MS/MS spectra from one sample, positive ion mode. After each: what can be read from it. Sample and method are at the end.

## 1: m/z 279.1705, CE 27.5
69.071,0.135 [C5H9+]
86.061,0.017
86.097,1.000 [C5H12N+]
87.100,0.014
120.081,0.126 [C8H10N+]
149.024,0.041 [C8H5O3+]
166.086,0.057 [C9H12NO2+]
220.061,0.010
279.171,0.018 [C15H23N2O3+ precursor]
Result: Likely formula C15H22N2O3 ([M+H]+, ion C15H23N2O3+). Class: Carboxylic acids and derivatives. Confidence 1.00.
Candidates for C15H22N2O3 [M+H]+, with the chance of each: 0.17 H-Ile-Phe, CCC(C)C(N)C(=O)NC(Cc1ccccc1)C(=O)O; 0.06 H-Leu-Phe-OH, CC(C)CC(N)C(=O)NC(Cc1ccccc1)C(=O)O; 0.77 not listed

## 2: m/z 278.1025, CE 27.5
55.019,0.048 [C3H3O+]
79.055,0.031
91.055,0.029
94.042,0.039
95.050,0.013
103.055,0.040 [C8H7+]
105.034,0.045 [C7H5O+]
105.070,0.070 [C8H9+]
109.065,0.246 [C7H9O+]
118.042,0.047
118.066,0.035
121.065,0.393 [C8H9O+]
133.065,0.726 [C9H9O+]
135.081,0.020
137.060,0.609 [C8H9O2+]
138.063,0.015
143.073,0.013
144.057,0.014
148.075,0.013
150.091,0.177 [C9H12NO+]
159.081,0.039
161.060,0.081 [C10H9O2+]
172.076,0.018
176.071,0.029
179.070,0.231 [C10H11O3+ loss of C4H5NO2]
186.091,0.088 [C12H12NO+ loss of C2H4O4]
187.075,0.051 [C12H11O2+ loss of C2H5NO3]
199.063,0.017
204.102,0.045 [C12H14NO2+ loss of C2H2O3]
214.086,0.266 [C13H12NO2+ loss of CH2O2 + H2O]
215.070,0.015
232.097,1.000 [C13H14NO3+ loss of CH2O2]
233.100,0.032
242.081,0.016
260.092,0.059 [C14H14NO4+ loss of H2O]
278.104,0.037 [C14H16NO5+ precursor]
Result: Likely formula C14H15NO5 ([M+H]+, ion C14H16NO5+). Confidence 0.96.
Candidates, with the chance of each: 0.13 COc1ccc(CC(C(=O)O)N2C(=O)CCC2=O)cc1 as [M+H]+ (in silico); 0.05 COc1ccc(CC(NC(=O)CCC(=O)O)C(=O)O)cc1 as [M+H-H2O]+ (in silico); 0.04 COc1ccc(CC(C(=O)O)N2CC(=O)CC2=O)cc1 as [M+H]+; 0.78 not listed

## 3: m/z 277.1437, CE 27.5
55.019,0.025
55.055,0.043 [C4H7+]
67.055,0.115 [C5H7+]
68.998,0.061 [C3HO2+]
69.071,0.042 [C5H9+]
79.055,0.093 [C6H7+]
81.071,0.186 [C6H9+]
83.050,0.073 [C5H7O+]
91.055,0.111 [C7H7+]
93.071,0.395 [C7H9+]
95.050,0.050 [C6H7O+]
95.086,0.057 [C7H11+]
99.045,0.021
105.070,0.170 [C8H9+]
107.086,0.095 [C8H11+]
109.065,0.227 [C7H9O+]
109.102,0.068 [C8H13+]
111.008,0.121 [C5H3O3+]
119.086,0.036
121.101,0.027
123.044,0.021
123.081,0.024
127.039,0.337 [C6H7O3+]
131.086,0.030
133.101,0.618 [C10H13+]
137.060,0.027
147.117,0.045 [C11H15+]
149.133,0.033
151.112,1.000 [C10H15O+]
152.115,0.031
189.128,0.025
193.123,0.035
217.123,0.043 [C14H17O2+ loss of C2H4O2]
235.133,0.063 [C14H19O3+ loss of C2H2O]
259.134,0.037
277.144,0.080 [C16H21O4+ precursor]
Result: Composition C16H21O4+; not identified further. Confidence 1.00.

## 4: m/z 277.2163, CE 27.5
53.039,0.036
55.019,0.036
55.055,0.208 [C4H7+]
67.055,0.427 [C5H7+]
69.071,0.182 [C5H9+]
71.086,0.230 [C5H11+]
79.055,0.693 [C6H7+]
81.034,0.053 [C5H5O+]
81.071,0.540 [C6H9+]
83.050,0.058 [C5H7O+]
83.086,0.093 [C6H11+]
91.055,0.319 [C7H7+]
93.070,1.000 [C7H9+]
95.050,0.110 [C6H7O+]
95.086,0.365 [C7H11+]
97.065,0.057 [C6H9O+]
99.081,0.156 [C6H11O+]
105.070,0.192 [C8H9+]
107.086,0.558 [C8H11+]
109.065,0.043 [C7H9O+]
109.102,0.107 [C8H13+]
117.070,0.036
119.086,0.131 [C9H11+]
121.102,0.429 [C9H13+]
131.086,0.044 [C10H11+]
133.101,0.102 [C10H13+]
135.117,0.561 [C10H15+]
145.101,0.041 [C11H13+]
147.117,0.059 [C11H15+]
149.133,0.147 [C11H17+]
151.112,0.098 [C10H15O+]
161.133,0.083 [C12H17+]
163.112,0.041 [C11H15O+]
179.143,0.254 [C12H19O+ loss of C6H10O]
259.206,0.052 [C18H27O+ loss of H2O]
277.216,0.781 [C18H29O2+ precursor]
Result: Composition C18H29O2+; not identified further. Confidence 1.00.

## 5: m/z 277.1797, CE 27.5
55.019,0.102 [C3H3O+]
55.055,0.041 [C4H7+]
57.071,0.026
67.055,0.101 [C5H7+]
69.071,0.044 [C5H9+]
70.066,0.036
79.055,0.117 [C6H7+]
81.071,0.392 [C6H9+]
88.076,0.024
91.055,0.047 [C7H7+]
93.070,0.098 [C7H9+]
95.086,0.079 [C7H11+]
105.071,0.030
107.086,0.062 [C8H11+]
109.065,0.137 [C7H9O+]
109.102,0.031
111.044,0.114 [C6H7O2+]
119.086,0.056 [C9H11+]
121.101,0.098 [C9H13+]
125.060,0.038
131.085,0.020
133.101,0.039
135.117,0.083 [C10H15+]
137.060,1.000 [C8H9O2+]
147.081,0.020
147.117,0.048 [C11H15+]
149.096,0.028
149.133,0.031
151.075,0.027
161.097,0.052 [C11H13O+]
163.112,0.029
175.112,0.034
203.179,0.042 [C15H23+ loss of C2H2O3]
231.175,0.066 [C16H23O+ loss of CH2O2]
249.185,0.030
277.180,0.054 [C17H25O3+ precursor]
Result: Composition C17H25O3+; not identified further. Confidence 1.00.

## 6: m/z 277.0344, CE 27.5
91.055,0.017
103.055,0.022
119.049,0.013
129.034,0.016
131.049,0.021 [C9H7O+]
147.044,0.032 [C9H7O2+]
157.029,0.043
159.044,0.007
173.023,0.006
175.039,0.051 [C10H7O3+]
185.023,0.048
187.039,0.083 [C11H7O3+ loss of C2H2O4]
203.034,0.079 [C11H7O4+ loss of C2H2O3]
213.018,0.085
215.034,0.063 [C12H7O4+ loss of CH2O3]
230.022,0.007
231.029,0.345 [C12H7O5+ loss of CH2O2]
232.031,0.011
241.013,0.068
259.024,0.459 [C13H7O6+ loss of H2O]
260.028,0.017
277.034,1.000 [C13H9O7+ precursor]
Result: Likely formula C13H8O7 ([M+H]+, ion C13H9O7+). Confidence 0.97.
Candidates for C13H8O7 [M+H]+, with the chance of each: 0.09 urolithin M5, O=c1oc2c(O)c(O)ccc2c2c(O)c(O)c(O)cc12; 0.04 O=C(O)c1cc(O)c2c3c(c(O)cc(O)c13)COC2=O (in silico); 0.87 not listed

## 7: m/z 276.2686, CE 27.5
55.055,0.046 [C4H7+]
56.050,0.011 [C3H6N+]
58.066,0.008 [C3H8N+]
67.055,0.068 [C5H7+]
70.066,0.013 [C4H8N+]
79.055,0.033 [C6H7+]
81.071,0.057 [C6H9+]
82.066,0.051 [C5H8N+]
83.086,0.012 [C6H11+]
84.081,0.009 [C5H10N+]
91.055,0.008 [C7H7+]
93.070,0.025 [C7H9+]
95.086,0.043 [C7H11+]
96.081,0.017 [C6H10N+]
98.097,0.035 [C6H12N+]
107.086,0.013 [C8H11+]
109.102,0.012 [C8H13+]
110.097,0.006 [C7H12N+]
111.105,0.018
112.112,0.011 [C7H14N+]
121.101,0.013 [C9H13+]
124.112,0.132 [C8H14N+]
135.117,0.006 [C10H15+]
138.127,0.008 [C9H16N+]
150.128,0.009 [C10H16N+]
276.269,1.000 [C19H34N+ precursor]
Result: Composition C19H34N+; not identified further. Confidence 1.00.

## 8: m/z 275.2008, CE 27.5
55.019,0.067 [C3H3O+]
55.055,0.156 [C4H7+]
67.055,0.317 [C5H7+]
69.071,0.104 [C5H9+]
79.055,0.334 [C6H7+]
81.071,0.693 [C6H9+]
83.050,0.056 [C5H7O+]
83.086,0.067 [C6H11+]
91.055,0.398 [C7H7+]
93.070,0.312 [C7H9+]
95.050,0.084 [C6H7O+]
95.086,0.212 [C7H11+]
97.065,0.058 [C6H9O+]
105.070,0.435 [C8H9+]
107.050,0.157 [C7H7O+]
107.086,0.195 [C8H11+]
109.065,0.251 [C7H9O+]
109.102,0.092 [C8H13+]
117.070,0.087 [C9H9+]
119.086,0.329 [C9H11+]
121.065,0.097 [C8H9O+]
121.102,0.127 [C9H13+]
123.081,0.075 [C8H11O+]
131.086,0.150 [C10H11+]
133.101,0.338 [C10H13+]
135.080,0.074 [C9H11O+]
135.117,0.064 [C10H15+]
145.101,0.141 [C11H13+]
147.117,0.195 [C11H15+]
149.096,0.091 [C10H13O+]
159.117,0.110 [C12H15+]
163.112,0.065 [C11H15O+]
239.180,0.059 [C18H23+ loss of 2 H2O]
247.206,0.076 [C17H27O+ loss of CO]
257.190,0.121 [C18H25O+ loss of H2O]
275.201,1.000 [C18H27O2+ precursor]
Result: Composition C18H27O2+; not identified further. Class: Fatty Acyls. Confidence 1.00.

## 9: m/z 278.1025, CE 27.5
55.019,0.057 [C3H3O+]
65.040,0.013
72.045,0.044 [C3H6NO+]
79.055,0.011
81.071,0.021
82.029,0.014
88.076,0.036
91.055,0.216 [C7H7+]
100.040,0.211 [C4H6NO2+]
107.050,0.103 [C7H7O+]
109.065,0.011
119.049,0.581 [C8H7O+]
120.053,0.010
132.102,0.011
134.060,0.015
136.076,0.167 [C8H10NO+]
137.060,0.835 [C8H9O2+]
138.063,0.016
145.065,0.030
147.044,0.120 [C9H7O2+]
149.023,0.012
151.075,0.023
162.055,0.025
172.076,0.119 [C11H10NO+]
173.060,0.034
179.070,0.183 [C10H11O3+ loss of C4H5NO2]
186.186,0.047
190.087,0.039
200.071,0.307 [C12H10NO2+ loss of C2H6O3]
201.055,0.012
218.081,1.000 [C12H12NO3+ loss of C2H4O2]
219.084,0.028
228.066,0.014
230.211,0.016
246.076,0.079 [C13H12NO4+ loss of CH4O]
278.103,0.036 [C14H16NO5+ precursor]
Result: Likely formula C14H15NO5 ([M+H]+, ion C14H16NO5+). Class: Carboxylic acids and derivatives. Confidence 0.92.
Candidates for C14H15NO5 [M+H]+, with the chance of each: 0.19 COC(=O)C(Cc1ccc(O)cc1)N1C(=O)CCC1=O (in silico); 0.07 COC(=O)C(Cc1ccc(O)cc1)N1CC(=O)CC1=O; 0.74 not listed

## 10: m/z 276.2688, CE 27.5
55.055,0.055 [C4H7+]
56.050,0.013 [C3H6N+]
57.071,0.019 [C4H9+]
58.066,0.020 [C3H8N+]
58.074,0.007
67.055,0.091 [C5H7+]
70.066,0.038 [C4H8N+]
71.069,0.011
71.086,0.011 [C5H11+]
79.055,0.039 [C6H7+]
81.071,0.063 [C6H9+]
82.066,0.050 [C5H8N+]
83.086,0.009 [C6H11+]
84.081,0.014 [C5H10N+]
88.076,0.024
89.080,0.018
91.055,0.023 [C7H7+]
93.070,0.043 [C7H9+]
95.086,0.046 [C7H11+]
96.081,0.022 [C6H10N+]
98.097,0.029 [C6H12N+]
105.070,0.011 [C8H9+]
106.086,0.010
107.049,0.009
107.085,0.018 [C8H11+]
108.090,0.008
109.102,0.020 [C8H13+]
110.096,0.010 [C7H12N+]
111.105,0.018
119.085,0.009 [C9H11+]
121.101,0.012 [C9H13+]
124.112,0.117 [C8H14N+]
133.101,0.008 [C10H13+]
138.127,0.010 [C9H16N+]
258.270,0.015
276.268,1.000 [C19H34N+ precursor]
Result: Composition C19H34N+; not identified further. Confidence 1.00.

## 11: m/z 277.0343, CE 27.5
57.034,0.012
58.996,0.013
69.034,0.044
76.022,0.016
81.034,0.010
81.071,0.018
85.029,0.010
91.055,0.023
98.097,0.012
99.045,0.010
103.055,0.034
104.035,0.016
116.017,0.024
119.049,0.017
129.034,0.016
131.049,0.021 [C9H7O+]
146.060,0.177
147.044,0.031 [C9H7O2+]
156.102,0.012
157.029,0.044
162.022,0.020
174.055,0.087
175.039,0.051 [C10H7O3+]
185.023,0.048
187.039,0.098 [C11H7O3+ loss of C2H2O4]
203.034,0.090 [C11H7O4+ loss of C2H2O3]
213.018,0.078
215.034,0.064 [C12H7O4+ loss of CH2O3]
216.068,0.012
231.029,0.351 [C12H7O5+ loss of CH2O2]
232.032,0.012
241.013,0.068
259.024,0.467 [C13H7O6+ loss of H2O]
259.111,0.063
260.028,0.019
277.034,1.000 [C13H9O7+ precursor]
Result: Likely formula C13H8O7 ([M+H]+, ion C13H9O7+). Confidence 0.93.
Candidates for C13H8O7 [M+H]+, with the chance of each: 0.09 urolithin M5, O=c1oc2c(O)c(O)ccc2c2c(O)c(O)c(O)cc12; 0.04 O=C(O)c1cc(O)c2c3c(c(O)cc(O)c13)COC2=O (in silico); 0.87 not listed

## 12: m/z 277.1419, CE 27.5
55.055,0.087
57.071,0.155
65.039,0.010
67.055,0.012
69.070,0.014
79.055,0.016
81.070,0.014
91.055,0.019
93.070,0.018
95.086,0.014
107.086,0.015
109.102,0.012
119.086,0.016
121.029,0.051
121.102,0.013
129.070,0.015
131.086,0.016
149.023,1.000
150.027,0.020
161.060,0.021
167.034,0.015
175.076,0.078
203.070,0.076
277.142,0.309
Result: No annotation.

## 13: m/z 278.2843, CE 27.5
55.055,0.090 [C4H7+]
58.066,0.111 [C3H8N+]
65.039,0.006
67.055,0.195 [C5H7+]
69.071,0.059 [C5H9+]
72.081,0.008 [C4H10N+]
79.055,0.029 [C6H7+]
81.071,0.189 [C6H9+]
83.086,0.029 [C6H11+]
84.081,0.005
93.070,0.022 [C7H9+]
95.086,0.169 [C7H11+]
97.102,0.010 [C7H13+]
98.097,0.009 [C6H12N+]
107.086,0.009 [C8H11+]
109.102,0.053 [C8H13+]
121.102,0.006
123.117,0.013 [C9H15+]
149.024,0.006
208.206,0.008 [C14H26N+ loss of C5H10]
278.284,1.000 [C19H36N+ precursor]
Result: Likely formula C19H35N ([M+H]+, ion C19H36N+). Confidence 0.91.

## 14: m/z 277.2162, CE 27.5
53.039,0.059 [C4H5+]
55.055,0.195 [C4H7+]
57.071,0.042 [C4H9+]
67.055,0.341 [C5H7+]
69.071,0.154 [C5H9+]
70.066,0.032
71.050,0.025
79.055,0.764 [C6H7+]
81.071,0.383 [C6H9+]
83.086,0.072 [C6H11+]
88.076,0.033
91.055,0.268 [C7H7+]
93.070,1.000 [C7H9+]
95.050,0.067 [C6H7O+]
95.086,0.233 [C7H11+]
97.102,0.044 [C7H13+]
105.070,0.172 [C8H9+]
107.086,0.474 [C8H11+]
109.102,0.110 [C8H13+]
117.070,0.032
119.086,0.089 [C9H11+]
121.101,0.470 [C9H13+]
123.117,0.034
133.101,0.108 [C10H13+]
135.117,0.461 [C10H15+]
147.117,0.059 [C11H15+]
149.133,0.180 [C11H17+]
159.117,0.041 [C12H15+]
161.133,0.052 [C12H17+]
163.112,0.030
163.148,0.061 [C12H19+]
221.154,0.029
235.170,0.042 [C15H23O2+ loss of C3H6]
259.206,0.048 [C18H27O+ loss of H2O]
259.272,0.027
277.216,0.678 [C18H29O2+ precursor]
Result: Composition C18H29O2+; not identified further. Confidence 1.00.

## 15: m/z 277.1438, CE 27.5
55.019,0.040 [C3H3O+]
55.055,0.058 [C4H7+]
67.055,0.123 [C5H7+]
68.998,0.064 [C3HO2+]
69.071,0.051 [C5H9+]
71.050,0.030
79.055,0.104 [C6H7+]
81.071,0.223 [C6H9+]
83.050,0.076 [C5H7O+]
91.055,0.144 [C7H7+]
93.070,0.435 [C7H9+]
95.050,0.049 [C6H7O+]
95.086,0.070 [C7H11+]
97.065,0.026
105.070,0.190 [C8H9+]
107.086,0.108 [C8H11+]
109.065,0.244 [C7H9O+]
109.102,0.076 [C8H13+]
111.008,0.119 [C5H3O3+]
119.086,0.045 [C9H11+]
121.101,0.060 [C9H13+]
127.039,0.319 [C6H7O3+]
131.086,0.035
133.101,0.638 [C10H13+]
135.117,0.046 [C10H15+]
147.117,0.054 [C11H15+]
149.023,0.033
149.133,0.035
151.112,1.000 [C10H15O+]
152.116,0.039
175.112,0.034
193.123,0.036
217.122,0.044 [C14H17O2+ loss of C2H4O2]
235.132,0.060 [C14H19O3+ loss of C2H2O]
259.133,0.039
277.144,0.077 [C16H21O4+ precursor]
Result: Composition C16H21O4+; not identified further. Confidence 1.00.

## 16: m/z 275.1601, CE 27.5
56.050,0.021
69.071,0.011
70.066,0.010
84.045,0.401 [C4H6NO+]
86.097,1.000 [C5H12N+]
87.100,0.012
102.055,0.121 [C4H8NO2+]
107.050,0.012
116.071,0.043 [C5H10NO2+]
144.066,0.401 [C6H10NO3+]
153.018,0.013
162.076,0.764 [C6H12NO4+]
163.039,0.025
163.080,0.016
188.071,0.025
191.034,0.067
205.097,0.010
215.139,0.016
219.029,0.043
243.135,0.010
247.025,0.042
275.160,0.078 [C12H23N2O5+ precursor]
Result: Likely formula C12H22N2O5 ([M+H]+, ion C12H23N2O5+). Confidence 0.99.
Candidates for C12H22N2O5 [M+H]+, with the chance of each: 0.11 COC(=O)C(CCC(=O)O)NC(=O)C(N)CC(C)C (in silico); 0.89 not listed

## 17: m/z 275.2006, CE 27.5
55.055,0.130 [C4H7+]
67.055,0.189 [C5H7+]
69.071,0.130 [C5H9+]
79.055,0.194 [C6H7+]
81.071,0.208 [C6H9+]
83.086,0.041 [C6H11+]
91.055,0.247 [C7H7+]
93.070,0.222 [C7H9+]
95.049,0.056 [C6H7O+]
95.086,0.123 [C7H11+]
97.065,0.042 [C6H9O+]
105.070,0.361 [C8H9+]
107.050,0.069 [C7H7O+]
107.086,0.155 [C8H11+]
109.065,0.066 [C7H9O+]
109.102,0.059 [C8H13+]
111.081,0.164 [C7H11O+]
117.070,0.073 [C9H9+]
119.086,0.249 [C9H11+]
121.065,0.064 [C8H9O+]
121.101,0.082 [C9H13+]
123.081,0.115 [C8H11O+]
131.086,0.115 [C10H11+]
133.101,0.211 [C10H13+]
135.081,0.157 [C9H11O+]
135.117,0.044 [C10H15+]
145.101,0.117 [C11H13+]
147.117,0.115 [C11H15+]
149.096,0.092 [C10H13O+]
159.117,0.076 [C12H15+]
163.112,0.059 [C11H15O+]
173.133,0.045 [C13H17+]
181.123,0.082 [C11H17O2+ loss of C7H10]
191.143,0.570 [C13H19O+ loss of C5H8O]
257.189,0.080
275.201,1.000 [C18H27O2+ precursor]
Result: Composition C18H27O2+; not identified further. Confidence 1.00.

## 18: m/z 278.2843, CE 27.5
53.039,0.007
55.055,0.105 [C4H7+]
56.050,0.006
57.071,0.007
58.066,0.123 [C3H8N+]
65.039,0.009 [C5H5+]
67.055,0.219 [C5H7+]
68.989,0.027
69.071,0.067 [C5H9+]
72.081,0.008
79.055,0.042 [C6H7+]
81.071,0.190 [C6H9+]
83.086,0.035 [C6H11+]
84.081,0.005
91.055,0.005
93.070,0.029 [C7H9+]
95.086,0.167 [C7H11+]
97.102,0.011 [C7H13+]
98.097,0.007
107.086,0.010 [C8H11+]
109.102,0.051 [C8H13+]
121.065,0.005
121.102,0.009 [C9H13+]
123.117,0.012 [C9H15+]
149.023,0.033
208.207,0.005
278.284,1.000 [C19H36N+ precursor]
Result: Likely formula C19H35N ([M+H]+, ion C19H36N+). Confidence 0.91.

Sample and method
Species named by the depositors: Persicaria chinensis
Mass spectrometer: Q Exactive
Study: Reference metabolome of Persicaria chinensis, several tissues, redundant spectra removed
